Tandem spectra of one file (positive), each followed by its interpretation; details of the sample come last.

add_spectrum(title="F1", precMz=512.4153, charge="1+", m_z=np.array([89.059, 107.070, 130.086, 133.085, 177.111, 239.148, 283.174, 327.200]), rel=np.array([69, 7, 4, 100, 28, 6, 7, 27]), label=["C4H9O2+", "C4H11O3+", "", "C6H13O3+", "C8H17O4+", "C10H23O6+", "C12H27O7+", "C14H31O8+ (loss of C12H27N)"])
Ion C26H58NO8+, likely [M+NH4]+ of C26H54O8; structure open. Confidence 0.95. RT = 9.9 min.
Candidates for C26H54O8 [M+NH4]+, with the chance of each: 0.30 Dodecylheptaglycol, CCCCCCCCCCCCOCCOCCOCCOCCOCCOCCOCCO; 0.05 CCCCCCCCCCC(C)OCCOCCOCCOCCOCCOCCOCCO (in silico); 0.65 none of these

add_spectrum(title="F2", precMz=413.2663, charge="1+", m_z=np.array([78.962, 182.856, 189.014, 301.140, 309.834, 351.904, 385.097, 389.821, 407.837, 413.265]), rel=np.array([6, 7, 25, 76, 6, 8, 6, 6, 6, 100]), label=["", "", "C8H6NaO4+", "C16H22NaO4+ (loss of C8H16)", "", "", "", "", "", "C24H38NaO4+ (precursor)"])
Ion C24H38NaO4+, likely [M+Na]+ of C24H38O4; structure open. Confidence 0.94. RT = 14.2 min.
Candidates for C24H38O4 [M+Na]+, with the chance of each: 0.30 Dioctyl Phthalate, CCCCCCCCOC(=O)c1ccccc1C(=O)OCCCCCCCC; 0.10 Diisooctyl phthalate, CC(C)CCCCCOC(=O)c1ccccc1C(=O)OCCCCCC(C)C; 0.04 CCCCCCC(C)OC(=O)c1ccccc1C(=O)OC(C)CCCCCC; 0.56 none of these

add_spectrum(title="F3", precMz=496.4723, charge="1+", m_z=np.array([71.085, 85.101, 180.174, 208.169, 226.180, 227.183, 268.299, 270.315, 478.461]), rel=np.array([5, 5, 31, 7, 100, 11, 6, 20, 6]), label=["C5H11+", "C6H13+", "C12H22N+", "C13H22NO+", "C13H24NO2+", "", "C18H38N+", "C18H40N+", "C31H60NO2+ (loss of H2O)"])
Ion C31H62NO3+, likely [M+H]+ of C31H61NO3; structure open. Confidence 0.97. RT = 12.3 min.
Candidates for C31H61NO3 [M+H]+, with the chance of each: 0.22 CCCCCCCCCCCCCCCCCCNC(=O)CCCCCCCCCCCC(=O)O (in silico); 0.78 none of these

add_spectrum(title="F4", precMz=319.2838, charge="1+", m_z=np.array([57.069, 71.085, 85.101, 89.059, 107.070, 130.086, 133.085, 151.096]), rel=np.array([11, 20, 20, 100, 13, 7, 26, 39]), label=["C4H9+", "C5H11+", "C6H13+", "", "C4H11O3+", "", "", "C6H15O4+ (loss of C12H24)"])
Level 2: Triethylene Glycol Monododecyl Ether | C18H38O4 | [M+H]+ | CCCCCCCCCCCCOCCOCCOCCO The spectrum does not place double bonds or branches. RT = 10.3 min

add_spectrum(title="F5", precMz=279.1588, charge="1+", m_z=np.array([149.022, 187.110, 204.043, 219.099, 219.137, 233.117, 255.880, 261.112, 261.148, 279.160]), rel=np.array([75, 37, 46, 66, 34, 56, 34, 43, 59, 100]), label=["C8H5O3+ (loss of C8H18O)", "C13H15O+ (loss of C3H8O3)", "", "", "C14H19O2+ (loss of C2H4O2)", "C14H17O3+ (loss of C2H6O)", "", "", "C16H21O3+ (loss of H2O)", "C16H23O4+ (precursor)"])
Ion formula C16H23O4+; adduct and structure open. Confidence 1.00. RT = 14.8 min

add_spectrum(title="F6", precMz=400.3416, charge="1+", m_z=np.array([60.080, 85.028, 144.102, 239.236, 341.268, 342.271, 400.341]), rel=np.array([6, 90, 5, 6, 25, 5, 100]), label=["C3H10N+", "C4H5O2+", "C7H14NO2+", "C16H31O+ (loss of C7H15NO3)", "C20H37O4+ (loss of C3H9N)", "", "C23H46NO4+ (precursor)"])
Ion formula C23H46NO4+; adduct and structure open. Confidence 1.00. RT = 9.3 min

add_spectrum(title="F7", precMz=816.6412, charge="1+", m_z=np.array([85.101, 87.044, 89.059, 97.101, 111.117, 117.091, 130.086, 133.085, 161.119, 177.112]), rel=np.array([18, 12, 100, 13, 10, 9, 6, 79, 6, 13]), label=["C6H13+", "C4H7O2+", "C4H9O2+", "C7H13+", "C8H15+", "C6H13O2+", "", "C6H13O3+", "", "C8H17O4+"])
Ion C42H90NO13+, likely [M+NH4]+ of C42H86O13; structure open. Confidence 0.94. RT = 11.7 min.
Candidates for C42H86O13 [M+NH4]+, with the chance of each: 0.30 CCCCCCCCCCCCCCCCCCOCCOCCOCCOCCOCCOCCOCCOCCOCCOCCOCCOCCO; 0.70 none of these

add_spectrum(title="F8", precMz=512.4155, charge="1+", m_z=np.array([57.069, 71.085, 85.101, 89.059, 107.070, 117.090, 130.086, 133.085, 177.112, 327.201]), rel=np.array([9, 18, 19, 100, 10, 6, 8, 85, 23, 5]), label=["C4H9+", "C5H11+", "C6H13+", "C4H9O2+", "C4H11O3+", "C6H13O2+", "", "C6H13O3+", "C8H17O4+", "C14H31O8+ (loss of C12H27N)"])
Ion formula C26H58NO8+; adduct and structure open. Confidence 0.99. RT = 11.2 min

add_spectrum(title="F9", precMz=205.1223, charge="1+", m_z=np.array([145.101, 159.080, 159.116, 163.075, 163.112, 177.091, 177.127, 187.075, 187.111, 205.122]), rel=np.array([9, 7, 11, 6, 7, 9, 8, 9, 8, 100]), label=["C11H13+ (loss of C2H4O2)", "C11H11O+ (loss of C2H6O)", "C12H15+ (loss of CH2O2)", "C10H11O2+ (loss of C3H6)", "C11H15O+ (loss of C2H2O)", "C11H13O2+ (loss of C2H4)", "C12H17O+ (loss of CO)", "", "C13H15O+ (loss of H2O)", "C13H17O2+ (precursor)"])
Ion formula C13H17O2+; adduct and structure open. Confidence 1.00. RT = 15.1 min

add_spectrum(title="F10", precMz=644.4938, charge="1+", m_z=np.array([57.070, 71.085, 85.101, 87.044, 89.059, 107.070, 117.090, 130.086, 133.085, 177.112]), rel=np.array([9, 17, 20, 9, 100, 12, 9, 9, 88, 23]), label=["C4H9+", "C5H11+", "C6H13+", "C4H7O2+", "C4H9O2+", "C4H11O3+", "C6H13O2+", "", "C6H13O3+", "C8H17O4+"])
Ion C32H70NO11+, likely [M+NH4]+ of C32H66O11; structure open. Confidence 0.98. RT = 11.3 min.
Candidates for C32H66O11 [M+NH4]+, with the chance of each: 0.53 CCCCCCCCCCCCOCCOCCOCCOCCOCCOCCOCCOCCOCCOCCO; 0.47 none of these

add_spectrum(title="F11", precMz=556.4417, charge="1+", m_z=np.array([57.070, 71.085, 85.101, 87.044, 89.059, 107.070, 117.090, 130.086, 133.085, 177.112]), rel=np.array([9, 17, 18, 5, 100, 10, 7, 9, 86, 25]), label=["C4H9+", "C5H11+", "C6H13+", "C4H7O2+", "C4H9O2+", "C4H11O3+", "C6H13O2+", "", "C6H13O3+", "C8H17O4+"])
Ion formula C28H62NO9+; adduct and structure open. Confidence 1.00. RT = 11.2 min

add_spectrum(title="F12", precMz=510.4882, charge="1+", m_z=np.array([180.174, 208.169, 226.180, 268.299, 270.315, 478.461]), rel=np.array([24, 6, 100, 5, 40, 11]), label=["C12H22N+", "C13H22NO+", "C13H24NO2+", "C18H38N+", "C18H40N+", "C31H60NO2+ (loss of CH4O)"])
Ion C32H64NO3+, likely [M+H]+ of C32H63NO3; structure open. Confidence 0.98. RT = 13.5 min

add_spectrum(title="F13", precMz=172.0967, charge="1+", m_z=np.array([83.049, 91.051, 100.076, 113.059, 127.075, 128.070, 144.102, 154.086, 172.097]), rel=np.array([31, 1, 1, 2, 21, 7, 14, 1, 100]), label=["C5H7O+ (loss of C3H7NO2)", "", "C5H10NO+ (loss of C3H4O2)", "C6H9O2+ (loss of C2H5NO)", "C7H11O2+ (loss of CH3NO)", "C6H10NO2+ (loss of C2H4O)", "C7H14NO2+ (loss of CO)", "C8H12NO2+ (loss of H2O)", "C8H14NO3+ (precursor)"])
Tentative composition C8H14NO3+. Confidence 0.85. RT = 15.1 min

add_spectrum(title="F14", precMz=279.1590, charge="1+", m_z=np.array([149.022, 167.033, 205.122, 215.106, 219.101, 233.080, 233.116, 261.114, 261.148, 279.160]), rel=np.array([50, 38, 40, 36, 63, 39, 100, 48, 46, 72]), label=["C8H5O3+ (loss of C8H18O)", "C8H7O4+ (loss of C8H16)", "C13H17O2+ (loss of C3H6O2)", "C14H15O2+ (loss of C2H8O2)", "C13H15O3+ (loss of C3H8O)", "", "C14H17O3+ (loss of C2H6O)", "", "C16H21O3+ (loss of H2O)", "C16H23O4+ (precursor)"])
Ion C16H23O4+, likely [M+H]+ of C16H22O4; structure open. Confidence 0.92. RT = 15.5 min.
Candidates for C16H22O4 [M+H]+, with the chance of each: 0.16 Dibutyl phthalate, CCCCOC(=O)c1ccccc1C(=O)OCCCC; 0.04 Dibutyl terephthalate, CCCCOC(=O)c1ccc(C(=O)OCCCC)cc1; 0.80 none of these

add_spectrum(title="F15", precMz=338.3415, charge="1+", m_z=np.array([83.085, 95.085, 97.101, 111.116, 114.091, 135.116, 149.132, 303.304, 321.314, 338.341]), rel=np.array([25, 19, 33, 23, 21, 20, 19, 43, 40, 100]), label=["C6H11+", "C7H11+", "C7H13+", "C8H15+", "C6H12NO+", "C10H15+", "C11H17+ (loss of C11H27NO)", "C22H39+ (loss of H2O + NH3)", "C22H41O+ (loss of NH3)", "C22H44NO+ (precursor)"])
Ion C22H44NO+, likely [M+H]+ of C22H43NO; structure open. Class: Fatty Acyls. Confidence 0.99. RT = 11.6 min

add_spectrum(title="F16", precMz=600.4677, charge="1+", m_z=np.array([57.070, 71.085, 85.101, 87.044, 89.059, 107.070, 117.091, 130.086, 133.085, 177.112]), rel=np.array([8, 17, 18, 6, 100, 9, 9, 8, 79, 22]), label=["C4H9+", "C5H11+", "C6H13+", "C4H7O2+", "C4H9O2+", "C4H11O3+", "C6H13O2+", "", "C6H13O3+", "C8H17O4+"])
Ion formula C30H66NO10+; adduct and structure open. Confidence 1.00. RT = 11.3 min

add_spectrum(title="F17", precMz=172.0967, charge="1+", m_z=np.array([81.091, 83.049, 100.075, 127.075, 128.070, 144.101, 172.097]), rel=np.array([2, 32, 3, 20, 8, 15, 100]), label=["", "C5H7O+ (loss of C3H7NO2)", "C5H10NO+ (loss of C3H4O2)", "C7H11O2+ (loss of CH3NO)", "C6H10NO2+ (loss of C2H4O)", "C7H14NO2+ (loss of CO)", "C8H14NO3+ (precursor)"])
Tentative composition C8H14NO3+. Confidence 0.85. RT = 15.1 min

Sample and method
Source given for the study: environmental samples
Acquired on: LTQ Orbitrap Elite
Material: seawater dissolved organic matter
Extract: PPL solid-phase extraction
Method: positive mode DDA LC-MS/MS, LTQ Orbitrap Elite
Setting: coastal pier, diel sampling
Title: Scripps Diel Pier Study 2022 DOM Positive Mode
